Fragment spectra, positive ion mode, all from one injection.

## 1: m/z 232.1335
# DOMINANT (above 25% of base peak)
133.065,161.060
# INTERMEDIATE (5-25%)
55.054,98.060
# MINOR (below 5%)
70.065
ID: Likely formula C14H17NO2 ([M+H]+, ion C14H18NO2+). Likely class: Cinnamic acids and derivatives. Observed at 447 s.
Fragment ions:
161.060 C10H9O2+ (C4H9N lost)
133.065 C9H9O+ (C5H9NO lost)
98.060 C5H8NO+
70.065 C4H8N+
55.054 C4H7+
Chance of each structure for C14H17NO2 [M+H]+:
Piperlotine A, COc1ccc(C=CC(=O)N2CCCC2)cc1, p=0.30
Pyrrolidine, 1-(m-methoxycinnamoyl)-, COc1cccc(C=CC(=O)N2CCCC2)c1, p=0.29
none of these, p=0.41

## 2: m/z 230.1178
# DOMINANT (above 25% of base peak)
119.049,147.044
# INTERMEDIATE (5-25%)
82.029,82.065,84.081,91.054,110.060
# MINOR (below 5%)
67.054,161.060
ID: Composition C14H16NO2+; not identified further. Observed at 449 s.
Fragment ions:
161.060 C10H9O2+ (C4H7N lost)
147.044 C9H7O2+ (C5H9N lost)
119.049 C8H7O+
110.060 C6H8NO+
91.054 C7H7+
84.081 C5H10N+
82.065 C5H8N+
82.029 C4H4NO+
67.054 C5H7+

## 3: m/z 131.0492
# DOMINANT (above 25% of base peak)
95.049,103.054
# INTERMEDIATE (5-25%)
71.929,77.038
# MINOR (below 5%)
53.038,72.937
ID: Composition C9H7O+; not identified further. Observed at 450 s.
Fragment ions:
103.054 C8H7+ (CO lost)
77.038 C6H5+ (C3H2O lost)

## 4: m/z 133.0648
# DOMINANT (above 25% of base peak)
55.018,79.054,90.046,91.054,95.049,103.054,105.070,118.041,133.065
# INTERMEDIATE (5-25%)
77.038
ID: Composition C9H9O+; not identified further. Likely class: Phenol ethers. Possibly formed in the source. Observed at 451 s.
Fragment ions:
133.065 precursor
118.041 C8H6O+•
105.070 C8H9+ (CO lost)
103.054 C8H7+ (CH2O lost)
95.049 C6H7O+ (C3H2 lost)
91.054 C7H7+ (C2H2O lost)
90.046 C7H6+•
79.054 C6H7+ (C3H2O lost)
77.038 C6H5+ (C3H4O lost)
55.018 C3H3O+ (C6H6 lost)

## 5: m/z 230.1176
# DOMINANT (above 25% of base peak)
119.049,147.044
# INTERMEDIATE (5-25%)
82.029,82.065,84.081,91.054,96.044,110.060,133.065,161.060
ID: Likely formula C14H15NO2 ([M+H]+, ion C14H16NO2+). Likely class: Cinnamic acids and derivatives. Observed at 451 s.
Fragment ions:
161.060 C10H9O2+ (C4H7N lost)
147.044 C9H7O2+ (C5H9N lost)
133.065 C9H9O+ (C5H7NO lost)
119.049 C8H7O+
110.060 C6H8NO+
96.044 C5H6NO+
91.054 C7H7+
84.081 C5H10N+
82.065 C5H8N+
82.029 C4H4NO+
Chance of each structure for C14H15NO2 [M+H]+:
O=C(C=Cc1ccc(O)cc1)N1C=CCCC1 (in silico), p=0.10
O=C(C=Cc1ccc(O)cc1)C1=CNCCC1 (in silico), p=0.03
none of these, p=0.87

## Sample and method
Species: Piper
Acquired on: Orbitrap ID-X
Preparation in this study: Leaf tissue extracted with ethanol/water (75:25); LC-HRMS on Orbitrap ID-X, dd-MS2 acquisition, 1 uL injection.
Extract: ethanol/water 75:25
Method: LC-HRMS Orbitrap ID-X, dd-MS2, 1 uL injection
Material: leaf
Dataset: Piper Plants LC-HRMS Screening
Keywords: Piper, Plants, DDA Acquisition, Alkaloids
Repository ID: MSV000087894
